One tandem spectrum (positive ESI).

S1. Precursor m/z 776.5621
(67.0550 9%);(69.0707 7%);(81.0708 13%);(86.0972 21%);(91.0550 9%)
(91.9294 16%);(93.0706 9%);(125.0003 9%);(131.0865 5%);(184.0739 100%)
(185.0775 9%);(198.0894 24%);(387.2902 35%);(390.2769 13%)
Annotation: Assigned ions: 387.2902 C25H39O3+, 198.0894 C6H17NO4P+, 86.0972 C5H12N+, 81.0708 C6H9+. Composition C45H79NO7P+; not identified further. Class: Glycerophospholipids. Estimated probability 0.99. RT 783 s.

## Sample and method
Organism or sample type: Homo sapiens
MS platform: Q-Exactive
Preparation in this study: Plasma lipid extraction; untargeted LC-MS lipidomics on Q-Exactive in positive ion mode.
Method: positive mode LC-MS, Q-Exactive
Clinical group: normal control
Material: plasma
Title: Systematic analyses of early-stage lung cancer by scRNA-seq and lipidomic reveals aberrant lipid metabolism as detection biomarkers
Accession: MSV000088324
